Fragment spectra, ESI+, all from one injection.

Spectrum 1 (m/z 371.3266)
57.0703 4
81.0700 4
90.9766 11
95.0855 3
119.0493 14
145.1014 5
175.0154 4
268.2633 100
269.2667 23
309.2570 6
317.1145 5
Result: [M]+ of C21H43N2O3. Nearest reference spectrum Myristamidopropyl betaine, CCCCCCCCCCCCCC(=O)NCCC[N+](C)(C)CC(=O)O; the fit is partial, so an isomer is as likely. The spectrum does not place double bonds or branches. RT = 283 s.
Peaks:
  57.0703: C4H9+
  81.0700: C6H9+
  95.0855: C7H11+
  268.2633: C17H34NO+

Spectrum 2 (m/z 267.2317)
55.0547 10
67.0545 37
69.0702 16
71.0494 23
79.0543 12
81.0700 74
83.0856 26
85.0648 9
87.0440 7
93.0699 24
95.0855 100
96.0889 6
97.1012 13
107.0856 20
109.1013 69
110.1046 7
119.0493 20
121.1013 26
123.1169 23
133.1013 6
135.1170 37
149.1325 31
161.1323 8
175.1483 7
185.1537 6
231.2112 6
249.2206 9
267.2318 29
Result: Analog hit: FA 18:2;O | [M+H-H2O]+ | delta -12.0000 | -C. 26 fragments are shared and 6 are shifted. Ion formula C17H31O2+. The formula is firmer than the structure. RT = 285 s.
Peaks:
  55.0547: C4H7+
  67.0545: C5H7+
  69.0702: C5H9+
  71.0494: C4H7O+
  79.0543: C6H7+
  81.0700: C6H9+
  83.0856: C6H11+
  85.0648: C5H9O+
  93.0699: C7H9+
  95.0855: C7H11+
  97.1012: C7H13+
  107.0856: C8H11+
  109.1013: C8H13+
  121.1013: C9H13+
  123.1169: C9H15+
  133.1013: C10H13+
  135.1170: C10H15+
  149.1325: C11H17+
  249.2206: C17H29O+
  267.2318: C17H31O2+ (precursor)

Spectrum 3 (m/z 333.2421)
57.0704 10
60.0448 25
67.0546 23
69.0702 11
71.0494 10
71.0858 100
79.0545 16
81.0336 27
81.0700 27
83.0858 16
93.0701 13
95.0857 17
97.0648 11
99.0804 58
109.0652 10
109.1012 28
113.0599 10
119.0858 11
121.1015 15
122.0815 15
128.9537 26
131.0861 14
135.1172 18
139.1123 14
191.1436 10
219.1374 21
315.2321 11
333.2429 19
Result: Composition C21H33O3+; not identified further. Confidence 0.98. RT = 285 s.
Peaks:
  57.0704: C4H9+
  67.0546: C5H7+
  69.0702: C5H9+
  71.0494: C4H7O+
  71.0858: C5H11+
  79.0545: C6H7+
  81.0336: C5H5O+
  81.0700: C6H9+
  83.0858: C6H11+
  93.0701: C7H9+
  95.0857: C7H11+
  97.0648: C6H9O+
  99.0804: C6H11O+
  109.0652: C7H9O+
  109.1012: C8H13+
  113.0599: C6H9O2+
  119.0858: C9H11+
  121.1015: C9H13+
  131.0861: C10H11+
  135.1172: C10H15+
  139.1123: C9H15O+
  191.1436: C13H19O+
  219.1374: C14H19O2+
  315.2321: C21H31O2+
  333.2429: C21H33O3+ (precursor)

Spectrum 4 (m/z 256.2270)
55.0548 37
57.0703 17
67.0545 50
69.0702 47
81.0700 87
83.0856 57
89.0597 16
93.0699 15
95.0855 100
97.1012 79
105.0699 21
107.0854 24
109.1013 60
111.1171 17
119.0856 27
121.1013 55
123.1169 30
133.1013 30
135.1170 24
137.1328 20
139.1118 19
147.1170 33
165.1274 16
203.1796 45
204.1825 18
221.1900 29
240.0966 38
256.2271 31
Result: Composition C15H30NO2+; not identified further. Confidence 0.99. RT = 286 s.
Peaks:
  55.0548: C4H7+
  57.0703: C4H9+
  67.0545: C5H7+
  69.0702: C5H9+
  81.0700: C6H9+
  83.0856: C6H11+
  93.0699: C7H9+
  95.0855: C7H11+
  97.1012: C7H13+
  105.0699: C8H9+
  107.0854: C8H11+
  109.1013: C8H13+
  111.1171: C8H15+
  119.0856: C9H11+
  121.1013: C9H13+
  123.1169: C9H15+
  133.1013: C10H13+
  135.1170: C10H15+
  137.1328: C10H17+
  139.1118: C9H15O+
  203.1796: C15H23+
  221.1900: C15H25O+
  256.2271: C15H30NO2+ (precursor)

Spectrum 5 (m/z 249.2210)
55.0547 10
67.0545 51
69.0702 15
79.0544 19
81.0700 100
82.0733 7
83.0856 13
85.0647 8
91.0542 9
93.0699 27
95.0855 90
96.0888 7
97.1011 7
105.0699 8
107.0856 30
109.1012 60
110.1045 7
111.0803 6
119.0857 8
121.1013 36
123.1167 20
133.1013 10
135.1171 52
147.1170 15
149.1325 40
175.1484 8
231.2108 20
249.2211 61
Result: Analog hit: FA 17:2;O | [M+H-H2O]+ | delta -15.9949 | -O. 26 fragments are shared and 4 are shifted. That gives C17H29O+. Treat the relationship as a lead only. RT = 287 s.
Peaks:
  55.0547: C4H7+
  67.0545: C5H7+
  69.0702: C5H9+
  79.0544: C6H7+
  81.0700: C6H9+
  83.0856: C6H11+
  85.0647: C5H9O+
  91.0542: C7H7+
  93.0699: C7H9+
  95.0855: C7H11+
  97.1011: C7H13+
  105.0699: C8H9+
  107.0856: C8H11+
  109.1012: C8H13+
  119.0857: C9H11+
  121.1013: C9H13+
  123.1167: C9H15+
  133.1013: C10H13+
  135.1171: C10H15+
  147.1170: C11H15+
  149.1325: C11H17+
  175.1484: C13H19+
  249.2211: C17H29O+ (precursor)

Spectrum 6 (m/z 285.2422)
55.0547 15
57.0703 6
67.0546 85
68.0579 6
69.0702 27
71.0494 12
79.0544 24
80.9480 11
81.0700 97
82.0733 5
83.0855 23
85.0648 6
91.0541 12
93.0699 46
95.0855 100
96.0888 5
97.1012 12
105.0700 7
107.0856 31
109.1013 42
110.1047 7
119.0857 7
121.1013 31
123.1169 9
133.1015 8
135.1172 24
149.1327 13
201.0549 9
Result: Composition C17H33O3+; not identified further. Confidence 0.99. RT = 287 s.
Peaks:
  55.0547: C4H7+
  57.0703: C4H9+
  67.0546: C5H7+
  69.0702: C5H9+
  71.0494: C4H7O+
  79.0544: C6H7+
  81.0700: C6H9+
  83.0855: C6H11+
  85.0648: C5H9O+
  91.0541: C7H7+
  93.0699: C7H9+
  95.0855: C7H11+
  97.1012: C7H13+
  105.0700: C8H9+
  107.0856: C8H11+
  109.1013: C8H13+
  119.0857: C9H11+
  121.1013: C9H13+
  123.1169: C9H15+
  133.1015: C10H13+
  135.1172: C10H15+
  149.1327: C11H17+

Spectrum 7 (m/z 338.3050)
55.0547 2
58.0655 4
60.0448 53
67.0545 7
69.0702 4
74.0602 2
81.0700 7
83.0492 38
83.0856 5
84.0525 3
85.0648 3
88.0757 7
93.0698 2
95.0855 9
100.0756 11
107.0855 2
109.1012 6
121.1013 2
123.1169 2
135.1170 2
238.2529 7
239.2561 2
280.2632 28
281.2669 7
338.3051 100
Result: Composition C21H40NO2+; not identified further. Confidence 0.97. RT = 288 s.
Peaks:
  58.0655: C3H8N+
  60.0448: C2H6NO+
  67.0545: C5H7+
  69.0702: C5H9+
  81.0700: C6H9+
  83.0492: C5H7O+
  83.0856: C6H11+
  85.0648: C5H9O+
  88.0757: C4H10NO+
  95.0855: C7H11+
  100.0756: C5H10NO+
  109.1012: C8H13+
  121.1013: C9H13+
  123.1169: C9H15+
  238.2529: C16H32N+
  280.2632: C18H34NO+
  338.3051: C21H40NO2+ (precursor)

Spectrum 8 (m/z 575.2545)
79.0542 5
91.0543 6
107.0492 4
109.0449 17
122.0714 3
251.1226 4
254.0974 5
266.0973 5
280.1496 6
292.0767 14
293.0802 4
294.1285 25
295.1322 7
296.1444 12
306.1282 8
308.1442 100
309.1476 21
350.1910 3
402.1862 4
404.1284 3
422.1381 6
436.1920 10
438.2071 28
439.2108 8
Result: C33H36FN2O6+; most likely C33H35FN2O6 as [M+H]+. No structure assigned. Confidence 0.96. RT = 290 s.
Peaks:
  79.0542: C6H7+
  91.0543: C7H7+
  107.0492: C7H7O+
  109.0449: C7H6F+
  280.1496: C19H19FN+
  402.1862: C26H25FNO2+
Structure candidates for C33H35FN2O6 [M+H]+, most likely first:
  CC(C)C1(C(=O)Nc2ccccc2)C(=O)N(CCC(O)CC(O)CC(=O)O)C(c2ccc(F)cc2)=C1c1ccccc1 0.30
  CC(C)c1c(C(=O)Nc2ccccc2)c(-c2ccccc2O)c(-c2ccc(F)cc2)n1CCC(O)CC(O)CC(=O)O (in silico) 0.03
  not listed 0.67

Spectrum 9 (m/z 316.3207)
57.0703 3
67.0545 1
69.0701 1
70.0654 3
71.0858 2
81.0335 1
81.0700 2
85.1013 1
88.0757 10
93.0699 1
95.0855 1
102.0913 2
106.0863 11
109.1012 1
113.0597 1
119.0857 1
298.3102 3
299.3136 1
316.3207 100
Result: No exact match. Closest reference: 2,2'-(Tetradecylimino)diethanol, CCCCCCCCCCCCCCN(CCO)CCO ([M+H]+ 302.3054), shifted by +14.0157 (+CH2). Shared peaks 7, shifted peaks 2. Ion C19H42NO2+, neutral C19H41NO2. Treat the relationship as a lead only. RT = 292 s.
Peaks:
  57.0703: C4H9+
  69.0701: C5H9+
  70.0654: C4H8N+
  71.0858: C5H11+
  85.1013: C6H13+
  88.0757: C4H10NO+
  102.0913: C5H12NO+
  106.0863: C4H12NO2+
  298.3102: C19H40NO+
  316.3207: C19H42NO2+ (precursor)

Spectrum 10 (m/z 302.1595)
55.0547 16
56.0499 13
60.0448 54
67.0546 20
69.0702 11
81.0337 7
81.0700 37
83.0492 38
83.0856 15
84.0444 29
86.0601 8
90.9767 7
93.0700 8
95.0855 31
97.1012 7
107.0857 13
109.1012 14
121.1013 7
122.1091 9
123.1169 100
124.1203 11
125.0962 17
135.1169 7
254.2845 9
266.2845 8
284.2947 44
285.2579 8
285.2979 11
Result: Composition C14H24NO6+; not identified further. Confidence 0.96. RT = 293 s.
Peaks:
  55.0547: C4H7+
  56.0499: C3H6N+
  60.0448: C2H6NO+
  67.0546: C5H7+
  69.0702: C5H9+
  81.0337: C5H5O+
  81.0700: C6H9+
  83.0492: C5H7O+
  83.0856: C6H11+
  84.0444: C4H6NO+
  86.0601: C4H8NO+
  93.0700: C7H9+
  95.0855: C7H11+
  97.1012: C7H13+
  107.0857: C8H11+
  109.1012: C8H13+
  121.1013: C9H13+
  123.1169: C9H15+
  125.0962: C8H13O+
  135.1169: C10H15+

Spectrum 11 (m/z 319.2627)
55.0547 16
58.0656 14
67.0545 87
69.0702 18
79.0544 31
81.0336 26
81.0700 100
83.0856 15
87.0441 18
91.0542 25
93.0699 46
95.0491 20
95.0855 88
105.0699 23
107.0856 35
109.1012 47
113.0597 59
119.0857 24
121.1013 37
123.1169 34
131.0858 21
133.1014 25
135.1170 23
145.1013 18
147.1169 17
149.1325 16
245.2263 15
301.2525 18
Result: Composition C21H35O2+; not identified further. Confidence 1.00. RT = 297 s.
Peaks:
  55.0547: C4H7+
  67.0545: C5H7+
  69.0702: C5H9+
  79.0544: C6H7+
  81.0336: C5H5O+
  81.0700: C6H9+
  83.0856: C6H11+
  87.0441: C4H7O2+
  91.0542: C7H7+
  93.0699: C7H9+
  95.0491: C6H7O+
  95.0855: C7H11+
  105.0699: C8H9+
  107.0856: C8H11+
  109.1012: C8H13+
  113.0597: C6H9O2+
  119.0857: C9H11+
  121.1013: C9H13+
  123.1169: C9H15+
  131.0858: C10H11+
  133.1014: C10H13+
  135.1170: C10H15+
  145.1013: C11H13+
  147.1169: C11H15+
  149.1325: C11H17+
  245.2263: C18H29+
  301.2525: C21H33O+

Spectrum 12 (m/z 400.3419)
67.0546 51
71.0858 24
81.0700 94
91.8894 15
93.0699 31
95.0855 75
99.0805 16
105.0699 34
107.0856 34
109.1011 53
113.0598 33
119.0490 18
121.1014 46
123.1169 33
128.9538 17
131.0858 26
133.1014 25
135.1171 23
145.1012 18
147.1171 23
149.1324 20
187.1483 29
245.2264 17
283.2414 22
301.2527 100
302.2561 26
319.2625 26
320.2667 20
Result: Composition C23H46NO4+; not identified further. Confidence 0.98. RT = 298 s.
Peaks:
  67.0546: C5H7+
  71.0858: C5H11+
  81.0700: C6H9+
  93.0699: C7H9+
  95.0855: C7H11+
  99.0805: C6H11O+
  105.0699: C8H9+
  107.0856: C8H11+
  109.1011: C8H13+
  113.0598: C6H9O2+
  119.0490: C8H7O+
  121.1014: C9H13+
  123.1169: C9H15+
  131.0858: C10H11+
  133.1014: C10H13+
  135.1171: C10H15+
  145.1012: C11H13+
  147.1171: C11H15+
  149.1324: C11H17+
  187.1483: C14H19+
  283.2414: C21H31+
  301.2527: C21H33O+
  319.2625: C21H35O2+

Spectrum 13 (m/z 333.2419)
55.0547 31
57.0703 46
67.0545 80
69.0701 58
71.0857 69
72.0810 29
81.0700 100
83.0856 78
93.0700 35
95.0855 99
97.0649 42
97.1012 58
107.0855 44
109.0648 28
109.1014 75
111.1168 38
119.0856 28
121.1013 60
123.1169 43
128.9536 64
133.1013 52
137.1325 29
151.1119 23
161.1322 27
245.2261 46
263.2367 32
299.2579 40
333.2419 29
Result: Composition C21H33O3+; not identified further. Confidence 0.97. RT = 307 s.
Peaks:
  55.0547: C4H7+
  57.0703: C4H9+
  67.0545: C5H7+
  69.0701: C5H9+
  71.0857: C5H11+
  81.0700: C6H9+
  83.0856: C6H11+
  93.0700: C7H9+
  95.0855: C7H11+
  97.0649: C6H9O+
  97.1012: C7H13+
  107.0855: C8H11+
  109.0648: C7H9O+
  109.1014: C8H13+
  111.1168: C8H15+
  119.0856: C9H11+
  121.1013: C9H13+
  123.1169: C9H15+
  133.1013: C10H13+
  137.1325: C10H17+
  151.1119: C10H15O+
  161.1322: C12H17+
  245.2261: C18H29+
  263.2367: C18H31O+
  333.2419: C21H33O3+ (precursor)

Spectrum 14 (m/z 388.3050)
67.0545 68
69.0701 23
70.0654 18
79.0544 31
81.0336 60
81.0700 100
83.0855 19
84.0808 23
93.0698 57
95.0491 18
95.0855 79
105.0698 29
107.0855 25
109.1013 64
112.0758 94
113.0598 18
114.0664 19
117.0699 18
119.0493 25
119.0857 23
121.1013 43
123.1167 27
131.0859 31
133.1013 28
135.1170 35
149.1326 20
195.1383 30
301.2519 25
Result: Composition C21H42NO5+; not identified further. Confidence 0.99. RT = 307 s.
Peaks:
  67.0545: C5H7+
  69.0701: C5H9+
  79.0544: C6H7+
  81.0336: C5H5O+
  81.0700: C6H9+
  83.0855: C6H11+
  93.0698: C7H9+
  95.0491: C6H7O+
  95.0855: C7H11+
  105.0698: C8H9+
  107.0855: C8H11+
  109.1013: C8H13+
  113.0598: C6H9O2+
  117.0699: C9H9+
  119.0493: C8H7O+
  119.0857: C9H11+
  121.1013: C9H13+
  123.1167: C9H15+
  131.0859: C10H11+
  133.1013: C10H13+
  135.1170: C10H15+
  149.1326: C11H17+
  195.1383: C12H19O2+

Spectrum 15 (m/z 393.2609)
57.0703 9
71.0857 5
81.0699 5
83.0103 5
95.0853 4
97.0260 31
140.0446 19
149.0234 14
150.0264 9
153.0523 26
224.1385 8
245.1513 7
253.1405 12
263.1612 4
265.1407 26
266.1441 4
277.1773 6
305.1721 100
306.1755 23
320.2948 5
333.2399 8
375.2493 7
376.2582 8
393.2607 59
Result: C21H38NaO5+; most likely C21H38O5 as [M+Na]+. No structure assigned. Another ion of the same compound would help confirm this. Confidence 0.91. RT = 308 s.
Peaks:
  57.0703: C4H9+
  71.0857: C5H11+
  81.0699: C6H9+
  83.0103: C2H4NaO2+
  97.0260: C3H6NaO2+
  153.0523: C6H10NaO3+
  245.1513: C14H22NaO2+
  253.1405: C12H22NaO4+
  263.1612: C14H24NaO3+
  265.1407: C13H22NaO4+
  277.1773: C15H26NaO3+
  305.1721: C16H26NaO4+
  333.2399: C19H34NaO3+
  393.2607: C21H38NaO5+ (precursor)

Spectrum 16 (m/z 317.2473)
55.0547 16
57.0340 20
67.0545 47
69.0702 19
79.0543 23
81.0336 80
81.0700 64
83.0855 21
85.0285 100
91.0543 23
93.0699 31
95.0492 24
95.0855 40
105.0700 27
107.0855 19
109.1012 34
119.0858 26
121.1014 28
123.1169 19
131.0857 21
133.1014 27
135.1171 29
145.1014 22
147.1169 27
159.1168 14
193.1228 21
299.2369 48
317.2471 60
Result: Composition C21H33O2+; not identified further. Confidence 0.99. RT = 316 s.
Peaks:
  55.0547: C4H7+
  57.0340: C3H5O+
  67.0545: C5H7+
  69.0702: C5H9+
  79.0543: C6H7+
  81.0336: C5H5O+
  81.0700: C6H9+
  83.0855: C6H11+
  85.0285: C4H5O2+
  91.0543: C7H7+
  93.0699: C7H9+
  95.0492: C6H7O+
  95.0855: C7H11+
  105.0700: C8H9+
  107.0855: C8H11+
  109.1012: C8H13+
  119.0858: C9H11+
  121.1014: C9H13+
  123.1169: C9H15+
  131.0857: C10H11+
  133.1014: C10H13+
  135.1171: C10H15+
  145.1014: C11H13+
  147.1169: C11H15+
  159.1168: C12H15+
  193.1228: C12H17O2+
  299.2369: C21H31O+
  317.2471: C21H33O2+ (precursor)
Structure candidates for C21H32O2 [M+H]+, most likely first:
  CCCCCC(=O)C=CC=CCCCCCCCc1ccco1 (in silico) 0.11
  not listed 0.89

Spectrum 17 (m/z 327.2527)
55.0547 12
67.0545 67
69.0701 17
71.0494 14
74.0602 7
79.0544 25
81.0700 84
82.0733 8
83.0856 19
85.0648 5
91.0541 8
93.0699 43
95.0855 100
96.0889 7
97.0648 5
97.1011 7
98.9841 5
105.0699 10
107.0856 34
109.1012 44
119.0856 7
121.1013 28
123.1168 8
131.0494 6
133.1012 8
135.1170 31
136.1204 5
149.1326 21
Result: C19H35O4+; most likely C19H34O4 as [M+H]+. No structure assigned. Likely class: Fatty Acyls. Confidence 0.80. RT = 317 s.
Peaks:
  55.0547: C4H7+
  67.0545: C5H7+
  69.0701: C5H9+
  71.0494: C4H7O+
  79.0544: C6H7+
  81.0700: C6H9+
  83.0856: C6H11+
  85.0648: C5H9O+
  91.0541: C7H7+
  93.0699: C7H9+
  95.0855: C7H11+
  97.0648: C6H9O+
  97.1011: C7H13+
  105.0699: C8H9+
  107.0856: C8H11+
  109.1012: C8H13+
  119.0856: C9H11+
  121.1013: C9H13+
  123.1168: C9H15+
  131.0494: C9H7O+
  133.1012: C10H13+
  135.1170: C10H15+
  149.1326: C11H17+

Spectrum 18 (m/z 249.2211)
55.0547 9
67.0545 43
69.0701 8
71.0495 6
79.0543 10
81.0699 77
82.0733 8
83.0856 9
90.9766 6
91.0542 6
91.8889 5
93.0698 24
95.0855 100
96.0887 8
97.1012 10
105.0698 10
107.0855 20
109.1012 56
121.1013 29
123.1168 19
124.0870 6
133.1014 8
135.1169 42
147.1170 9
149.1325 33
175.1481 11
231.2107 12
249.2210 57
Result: Composition C17H29O+; not identified further. Confidence 1.00. RT = 317 s.
Peaks:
  55.0547: C4H7+
  67.0545: C5H7+
  69.0701: C5H9+
  71.0495: C4H7O+
  79.0543: C6H7+
  81.0699: C6H9+
  83.0856: C6H11+
  91.0542: C7H7+
  93.0698: C7H9+
  95.0855: C7H11+
  97.1012: C7H13+
  105.0698: C8H9+
  107.0855: C8H11+
  109.1012: C8H13+
  121.1013: C9H13+
  123.1168: C9H15+
  133.1014: C10H13+
  135.1169: C10H15+
  147.1170: C11H15+
  149.1325: C11H17+
  175.1481: C13H19+
  231.2107: C17H27+
  249.2210: C17H29O+ (precursor)

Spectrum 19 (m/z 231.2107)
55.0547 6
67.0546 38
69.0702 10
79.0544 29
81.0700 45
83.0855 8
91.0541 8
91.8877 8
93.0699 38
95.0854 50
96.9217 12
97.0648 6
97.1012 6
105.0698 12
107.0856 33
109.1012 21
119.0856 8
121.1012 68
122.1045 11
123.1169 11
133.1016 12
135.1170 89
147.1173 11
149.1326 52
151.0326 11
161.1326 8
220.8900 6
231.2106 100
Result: Composition C17H27+; not identified further. Confidence 1.00. RT = 318 s.
Peaks:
  55.0547: C4H7+
  67.0546: C5H7+
  69.0702: C5H9+
  79.0544: C6H7+
  81.0700: C6H9+
  83.0855: C6H11+
  91.0541: C7H7+
  93.0699: C7H9+
  95.0854: C7H11+
  97.1012: C7H13+
  105.0698: C8H9+
  107.0856: C8H11+
  109.1012: C8H13+
  119.0856: C9H11+
  121.1012: C9H13+
  123.1169: C9H15+
  133.1016: C10H13+
  135.1170: C10H15+
  147.1173: C11H15+
  149.1326: C11H17+
  161.1326: C12H17+
  231.2106: C17H27+ (precursor)
Structure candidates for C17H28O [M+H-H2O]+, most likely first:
  OC1(C2CCC3CCCCC3C2)C2CCCCC21 0.11
  8-(cyclohepten-1-yl)spiro[4.5]decan-8-ol, OC1(C2=CCCCCC2)CCC2(CCCC2)CC1 0.05
  di(cycloocten-1-yl)methanol, OC(C1=CCCCCCC1)C1=CCCCCCC1 0.04
  not listed 0.80

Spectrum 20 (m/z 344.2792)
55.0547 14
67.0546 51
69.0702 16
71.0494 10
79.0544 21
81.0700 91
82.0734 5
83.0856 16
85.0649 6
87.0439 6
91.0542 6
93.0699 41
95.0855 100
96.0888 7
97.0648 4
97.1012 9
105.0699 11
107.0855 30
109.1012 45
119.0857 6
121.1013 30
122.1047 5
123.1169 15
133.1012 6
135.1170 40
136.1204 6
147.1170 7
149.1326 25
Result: C19H38NO4+; most likely C19H34O4 as [M+NH4]+. No structure assigned. Confidence 0.98. RT = 318 s.
Peaks:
  55.0547: C4H7+
  67.0546: C5H7+
  69.0702: C5H9+
  71.0494: C4H7O+
  79.0544: C6H7+
  81.0700: C6H9+
  83.0856: C6H11+
  85.0649: C5H9O+
  87.0439: C4H7O2+
  91.0542: C7H7+
  93.0699: C7H9+
  95.0855: C7H11+
  97.1012: C7H13+
  105.0699: C8H9+
  107.0855: C8H11+
  109.1012: C8H13+
  119.0857: C9H11+
  121.1013: C9H13+
  123.1169: C9H15+
  133.1012: C10H13+
  135.1170: C10H15+
  147.1170: C11H15+
  149.1326: C11H17+

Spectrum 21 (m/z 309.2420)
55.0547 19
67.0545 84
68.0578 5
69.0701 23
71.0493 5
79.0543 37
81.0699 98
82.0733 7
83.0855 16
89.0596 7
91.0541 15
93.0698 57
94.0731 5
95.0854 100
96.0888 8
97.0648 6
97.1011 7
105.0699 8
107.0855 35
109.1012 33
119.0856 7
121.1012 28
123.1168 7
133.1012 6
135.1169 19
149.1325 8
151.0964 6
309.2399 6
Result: Composition C19H33O3+; not identified further. Confidence 1.00. RT = 321 s.
Peaks:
  55.0547: C4H7+
  67.0545: C5H7+
  69.0701: C5H9+
  71.0493: C4H7O+
  79.0543: C6H7+
  81.0699: C6H9+
  83.0855: C6H11+
  91.0541: C7H7+
  93.0698: C7H9+
  95.0854: C7H11+
  97.0648: C6H9O+
  97.1011: C7H13+
  105.0699: C8H9+
  107.0855: C8H11+
  109.1012: C8H13+
  119.0856: C9H11+
  121.1012: C9H13+
  123.1168: C9H15+
  133.1012: C10H13+
  135.1169: C10H15+
  149.1325: C11H17+
  309.2399: C19H33O3+ (precursor)

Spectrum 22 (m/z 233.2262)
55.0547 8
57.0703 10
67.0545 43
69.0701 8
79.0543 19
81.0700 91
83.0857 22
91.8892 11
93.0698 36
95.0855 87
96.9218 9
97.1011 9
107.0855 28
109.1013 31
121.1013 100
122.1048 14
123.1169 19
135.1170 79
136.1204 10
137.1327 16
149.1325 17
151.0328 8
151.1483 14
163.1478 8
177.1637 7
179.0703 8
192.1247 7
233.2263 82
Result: Composition C17H29+; not identified further. Confidence 1.00. RT = 321 s.
Peaks:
  55.0547: C4H7+
  57.0703: C4H9+
  67.0545: C5H7+
  69.0701: C5H9+
  79.0543: C6H7+
  81.0700: C6H9+
  83.0857: C6H11+
  93.0698: C7H9+
  95.0855: C7H11+
  97.1011: C7H13+
  107.0855: C8H11+
  109.1013: C8H13+
  121.1013: C9H13+
  123.1169: C9H15+
  135.1170: C10H15+
  137.1327: C10H17+
  149.1325: C11H17+
  151.1483: C11H19+
  163.1478: C12H19+
  177.1637: C13H21+
  233.2263: C17H29+ (precursor)

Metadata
Species: Homo sapiens
Acquired on: Q Exactive
Sample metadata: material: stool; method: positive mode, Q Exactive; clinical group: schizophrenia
Dataset: Schizophrenia and aging study
